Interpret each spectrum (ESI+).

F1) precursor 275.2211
81.070:6[C6H9+] 85.104:4 95.086:8[C7H11+] 109.100:6[C8H13+] 123.114:7 183.174:71[C12H23O+] 184.176:9 201.184:7[C12H25O2+] 257.210:100[C15H29O3+] 258.212:14
Call: Lipid MG 12:0 (C15H30O4, [M+H]+); chains and positions are not fixed. Estimated probability 0.91. It comes off at 5.8 min.

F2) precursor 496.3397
99.044:2 104.107:18[C5H14NO+] 166.065:3[C12H8N+] 184.073:59[C5H15NO4P+] 185.079:3 258.111:2 281.172:2 313.273:5[C19H37O3+] 478.326:4[C24H49NO6P+] 496.340:100[precursor]
Call: Fragments are those of a lysophosphatidylcholine. Mass fits LPC 16:0, C24H50NO7P, as [M+H]+. The spectrum gives chain length, not branching or attachment site. It comes off at 5.9 min.

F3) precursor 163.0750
99.026:1 105.033:30[C7H5O+] 106.034:2 139.981:1 163.075:100[precursor]
Call: Ion formula C10H11O2+; adduct and structure open. Possibly formed in the source. Estimated probability 1.00. It comes off at 6.0 min.

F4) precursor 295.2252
95.085:11[C7H11+] 99.081:11[C6H11O+] 121.103:12 135.117:8[C10H15+] 179.144:45[C12H19O+] 255.232:7 277.216:100[C18H29O2+] 278.222:21 293.211:31 295.225:27[precursor]
Call: Ion formula C18H31O3+; adduct and structure open. Estimated probability 1.00. It comes off at 6.1 min.

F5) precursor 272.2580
125.133:2[C9H17+] 157.125:2 163.147:2 185.150:2 219.210:9[C16H27+] 235.203:2 237.221:10[C16H29O+] 254.246:3[C16H32NO+] 255.230:12[C16H31O2+] 272.258:100[precursor]
Call: Ion formula C16H34NO2+; adduct and structure open. Estimated probability 0.99. It comes off at 6.1 min.

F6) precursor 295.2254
99.082:8 109.101:5[C8H13+] 121.106:5 161.131:6[C12H17+] 179.141:66[C12H19O+] 235.167:9[C15H23O2+] 277.215:100[C18H29O2+] 278.215:13 279.229:7 295.225:39[precursor]
Call: C18H31O3+; most likely C18H30O3 as [M+H]+. No structure assigned. Estimated probability 0.92. It comes off at 6.1 min.

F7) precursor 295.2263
97.101:4[C7H13+] 99.083:3 151.113:7 161.133:4 179.142:9[C12H19O+] 241.194:5[C18H25+] 259.204:4[C18H27O+] 277.215:100[C18H29O2+] 278.218:17 295.224:18[precursor]
Call: C18H31O3+; most likely C18H30O3 as [M+H]+. No structure assigned. Estimated probability 0.87. It comes off at 6.1 min.

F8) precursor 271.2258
95.086:37[C7H11+] 109.099:24 121.098:19 123.119:22 161.132:16 207.210:49[C15H27+] 217.194:54[C16H25+] 234.230:23 235.204:100[C16H27O+] 253.217:23[C16H29O2+]
Call: Ion formula C16H31O3+; adduct and structure open. Estimated probability 0.97. It comes off at 6.2 min.

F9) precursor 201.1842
85.100:3[C6H13+] 89.061:6 93.068:2 95.085:3[C7H11+] 103.074:7[C5H11O2+] 107.084:3[C8H11+] 145.105:2 181.156:2 182.164:2 201.184:100[precursor]
Call: C12H25O2+; most likely C12H24O2 as [M+H]+. No structure assigned. Estimated probability 0.91. It comes off at 6.2 min.

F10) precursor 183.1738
85.102:25[C6H13+] 95.086:90[C7H11+] 96.087:9 97.101:21[C7H13+] 109.100:71[C8H13+] 113.138:9 123.116:19[C9H15+] 127.112:10[C8H15O+] 165.164:11[C12H21+] 183.174:100[precursor]
Call: Ion formula C12H23O+; adduct and structure open. Estimated probability 1.00. It comes off at 6.3 min.

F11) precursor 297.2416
95.086:9[C7H11+] 109.103:15 113.093:14 251.235:8[C17H31O+] 277.216:11 278.217:14 279.231:100[C18H31O2+] 280.237:13 295.227:16 297.241:32[precursor]
Call: Ion formula C18H33O3+; adduct and structure open. Estimated probability 1.00. It comes off at 6.3 min.

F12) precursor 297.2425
95.085:15[C7H11+] 109.098:12 169.123:26[C10H17O2+] 183.138:20[C11H19O2+] 251.240:17 257.243:11 277.219:16 279.230:89[C18H31O2+] 280.229:15 297.242:100[precursor]
Call: Ion formula C18H33O3+; adduct and structure open. Estimated probability 1.00. It comes off at 6.4 min.

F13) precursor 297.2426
97.102:9[C7H13+] 141.126:11[C9H17O+] 163.151:10 169.159:15[C11H21O+] 183.138:100[C11H19O2+] 243.211:9[C18H27+] 251.237:33[C17H31O+] 279.233:65[C18H31O2+] 280.236:17 297.244:39[precursor]
Call: Ion formula C18H33O3+; adduct and structure open. Estimated probability 0.99. It comes off at 6.4 min.

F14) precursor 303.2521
95.086:8[C7H11+] 97.102:5[C7H13+] 109.100:8[C8H13+] 137.132:5[C10H17+] 211.205:62[C14H27O+] 212.208:10 229.217:5[C14H29O2+] 285.242:100[C17H33O3+] 286.245:18 303.256:5[precursor]
Call: Lipid MG 14:0 (C17H34O4, [M+H]+), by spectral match. It comes off at 6.5 min.

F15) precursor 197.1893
81.073:19 83.083:9 95.085:78[C7H11+] 97.102:41[C7H13+] 109.101:100[C8H13+] 123.118:89 165.123:11 179.180:42[C13H23+] 187.030:9 197.189:50[precursor]
Call: Ion formula C13H25O+; adduct and structure open. Estimated probability 0.92. It comes off at 6.5 min.

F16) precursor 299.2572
97.102:26[C7H13+] 111.116:17[C8H15+] 123.115:12[C9H15+] 135.116:9[C10H15+] 167.140:9 245.224:17 263.238:26[C18H31O+] 279.243:8 281.245:30[C18H33O2+] 299.257:100[precursor]
Call: Ion formula C18H35O3+; adduct and structure open. Estimated probability 0.99. It comes off at 6.6 min.

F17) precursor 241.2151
135.117:14 139.111:17[C9H15O+] 153.130:13 163.147:14[C12H19+] 167.142:13[C11H19O+] 205.195:84[C15H25+] 206.198:18 223.205:100[C15H27O+] 224.208:18 241.215:75[precursor]
Call: C15H29O2+; most likely C15H28O2 as [M+H]+. No structure assigned. Estimated probability 0.93. It comes off at 6.8 min.

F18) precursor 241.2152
121.101:12[C9H13+] 135.114:13 139.110:11[C9H15O+] 149.133:12 153.127:15[C10H17O+] 185.154:14[C11H21O2+] 205.195:72[C15H25+] 223.206:100[C15H27O+] 224.209:14 241.215:54[precursor]
Call: Level 3: related to the [M+H]+ ion of delta-Tridecalactone, CCCCCCCCC1CCCC(=O)O1, with +C2H4 (+28.0313 Da). (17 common, 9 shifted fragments) Ion C15H29O2+, neutral C15H28O2. The scaffold is a hypothesis. It comes off at 6.9 min.

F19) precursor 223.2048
83.083:6 95.086:10[C7H11+] 97.068:8 113.095:6[C7H13O+] 121.099:5 135.115:8 150.135:10 205.195:39[C15H25+] 206.204:8 223.207:100[precursor]
Call: C15H27O+; most likely C15H26O as [M+H]+. No structure assigned. Estimated probability 0.91. It comes off at 6.9 min.
Chance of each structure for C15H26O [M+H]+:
  Bisabolol, CC(C)=CCCC(C)(O)C1CC=C(C)CC1, p=0.22
  Guaiol(-), CC1CCC(C(C)(C)O)CC2=C1CCC2C, p=0.20
  b-Eudesmol, C=C1CCCC2(C)CCC(C(C)(C)O)CC12, p=0.03
  none of these, p=0.55

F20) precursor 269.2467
97.101:12[C7H13+] 109.101:6[C8H13+] 137.131:7 193.196:9[C14H25+] 211.206:21[C14H27O+] 229.214:100[C14H29O2+] 230.219:7 237.222:7[C16H29O+] 247.225:15 269.247:8[precursor]
Call: Ion formula C17H33O2+; adduct and structure open. Likely class: Fatty Acyls. Estimated probability 0.99. It comes off at 6.9 min.

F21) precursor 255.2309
139.111:14[C9H15O+] 153.127:14[C10H17O+] 163.147:12 171.137:13[C10H19O2+] 181.158:15[C12H21O+] 185.153:14[C11H21O2+] 219.210:67[C16H27+] 237.221:100[C16H29O+] 238.225:13 255.231:44[precursor]
Call: Ion formula C16H31O2+; adduct and structure open. Estimated probability 1.00. It comes off at 7.2 min.

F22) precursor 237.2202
95.084:4[C7H11+] 97.103:5 107.080:5 111.079:4[C7H11O+] 137.134:5 149.131:7[C11H17+] 151.145:8 219.211:38[C16H27+] 220.214:11 237.222:100[precursor]
Call: Ion formula C16H29O+; adduct and structure open. Possibly formed in the source. Estimated probability 1.00. It comes off at 7.2 min.

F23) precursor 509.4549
157.120:8 163.143:5 181.157:5[C12H21O+] 219.210:18[C16H27+] 237.221:87[C16H29O+] 238.225:9 255.231:100[C16H31O2+] 256.236:13 427.338:7 507.325:12
Call: Ion formula C32H61O4+; adduct and structure open. Estimated probability 1.00. It comes off at 7.2 min.

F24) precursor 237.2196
95.086:6[C7H11+] 97.101:5[C7H13+] 109.099:4 123.116:3[C9H15+] 135.117:4[C10H15+] 149.132:4[C11H17+] 163.148:5[C12H19+] 219.209:30[C16H27+] 220.209:4 237.219:100[precursor]
Call: Ion formula C16H29O+; adduct and structure open. Possibly formed in the source. Estimated probability 0.92. It comes off at 7.2 min.

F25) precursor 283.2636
95.085:16[C7H11+] 97.100:19[C7H13+] 109.100:16[C8H13+] 111.115:19[C8H15+] 219.209:22[C16H27+] 225.219:20[C15H29O+] 237.219:27[C16H29O+] 243.233:100[C15H31O2+] 261.241:25 265.255:22
Call: Ion formula C18H35O2+; adduct and structure open. Estimated probability 1.00. It comes off at 7.2 min.

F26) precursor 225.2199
81.068:29 95.085:100[C7H11+] 97.100:41[C7H13+] 109.101:82[C8H13+] 111.116:80[C8H15+] 123.117:29[C9H15+] 137.132:75[C10H17+] 151.145:53 207.210:47[C15H27+] 225.221:79[precursor]
Call: Ion formula C15H29O+; adduct and structure open. Estimated probability 1.00. It comes off at 7.2 min.

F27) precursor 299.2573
95.084:10[C7H11+] 97.101:9[C7H13+] 111.118:7[C8H15+] 149.132:6[C11H17+] 219.208:36 237.219:100[C16H29O+] 238.220:10 255.231:7[C16H31O2+] 271.226:11[C16H31O3+] 299.255:46[precursor]
Call: Ion formula C18H35O3+; adduct and structure open. Estimated probability 1.00. It comes off at 7.3 min.

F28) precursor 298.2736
95.086:8[C7H11+] 97.102:5[C7H13+] 109.100:4 151.149:5[C11H19+] 165.160:4 221.225:9[C16H29+] 239.237:7[C16H31O+] 257.247:100[C16H33O2+] 258.250:16 275.254:15
Call: Ion formula C18H36NO2+; adduct and structure open. Estimated probability 0.95. It comes off at 7.6 min.

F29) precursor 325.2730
95.084:22[C7H11+] 135.120:16 167.141:14 233.225:43[C17H29+] 251.238:15[C17H31O+] 261.225:27 279.233:100[C18H31O2+] 280.236:15 307.267:14 325.271:50[precursor]
Call: Ion formula C20H37O3+; adduct and structure open. Estimated probability 0.99. It comes off at 7.6 min.

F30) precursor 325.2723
93.071:27[C7H9+] 99.081:14[C6H11O+] 107.085:19[C8H11+] 233.225:43[C17H29+] 261.217:35 279.233:100[C18H31O2+] 280.231:34 307.260:22[C20H35O2+] 323.257:25 325.274:89[precursor]
Call: Ion formula C20H37O3+; adduct and structure open. Estimated probability 0.96. It comes off at 7.6 min.

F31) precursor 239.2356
81.068:31 83.087:55[C6H11+] 85.101:62[C6H13+] 95.086:100[C7H11+] 96.089:23 97.101:26[C7H13+] 99.118:27[C7H15+] 109.101:87[C8H13+] 123.113:25 239.237:63[precursor]
Call: Ion formula C16H31O+; adduct and structure open. Estimated probability 1.00. It comes off at 7.7 min.

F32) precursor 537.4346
133.086:39 177.111:33 211.243:12[C15H31+] 221.138:13 283.172:8[C12H27O7+] 299.295:18[C19H39O2+] 327.201:49[C14H31O8+] 343.320:18[C21H43O3+] 535.343:19 537.437:100[precursor]
Call: C29H61O8+; most likely C29H60O8 as [M+H]+. No structure assigned. Estimated probability 0.94. It comes off at 7.7 min.
Chance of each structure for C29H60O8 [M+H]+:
  CCCCCCCCCCCCCCCOCCOCCOCCOCCOCCOCCOCCO, p=0.29
  none of these, p=0.71

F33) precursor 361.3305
89.059:15 95.087:12[C7H11+] 133.086:27 151.096:100[C6H15O4+] 152.101:14 267.267:21[C18H35O+] 268.266:24 341.302:15 342.315:10 361.332:40[precursor]
Call: C21H45O4+; most likely C21H44O4 as [M+H]+. No structure assigned. Estimated probability 0.90. It comes off at 7.8 min.
Chance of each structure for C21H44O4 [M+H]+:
  2-[2-(2-pentadecoxyethoxy)ethoxy]ethanol, CCCCCCCCCCCCCCCOCCOCCOCCO, p=0.38
  1-[2-[2-(2-heptoxyethoxy)ethoxy]ethoxy]octane, CCCCCCCCOCCOCCOCCOCCCCCCC, p=0.06
  1-[2-[2-(2-pentoxyethoxy)ethoxy]ethoxy]decane, CCCCCCCCCCOCCOCCOCCOCCCCC, p=0.05
  none of these, p=0.51

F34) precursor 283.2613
139.111:14[C9H15O+] 149.132:12[C11H17+] 153.126:16 157.121:14[C9H17O2+] 163.148:16 195.174:13[C13H23O+] 247.240:54[C18H31+] 265.251:100[C18H33O+] 266.255:16 283.260:47[precursor]
Call: Ion formula C18H35O2+; adduct and structure open. Estimated probability 1.00. It comes off at 7.8 min.

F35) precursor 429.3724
99.046:3 163.112:6[C11H15O+] 165.090:28[C10H13O2+] 166.096:3 175.111:3[C12H15O+] 179.103:3 191.110:4 205.125:7 289.223:5 429.372:100[precursor]
Call: Ion formula C29H49O2+; adduct and structure open. Estimated probability 0.99. It comes off at 9.7 min.

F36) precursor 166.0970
83.059:3[C4H7N2+] 124.086:22[C6H10N3+] 125.068:6 125.087:3 133.971:5 166.096:100[precursor]
Call: C8H12N3O+; most likely C8H11N3O as [M+H]+. No structure assigned. Estimated probability 0.93. It comes off at 9.9 min.
Chance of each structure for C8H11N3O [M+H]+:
  N-(2,5-dimethylpyrimidin-4-yl)acetamide, CC(=O)Nc1nc(C)ncc1C (in silico), p=0.07
  CC(=O)Nc1cc(C)cc(N)n1 (in silico), p=0.03
  none of these, p=0.90

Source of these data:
Organism or sample type: Homo sapiens
Mass spectrometer: maXis
Preparation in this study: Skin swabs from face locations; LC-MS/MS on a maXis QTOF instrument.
Run details: treatment: Colgate facial cleanser; time: day 1, 8 hours after first use; material: facial skin swab
Project: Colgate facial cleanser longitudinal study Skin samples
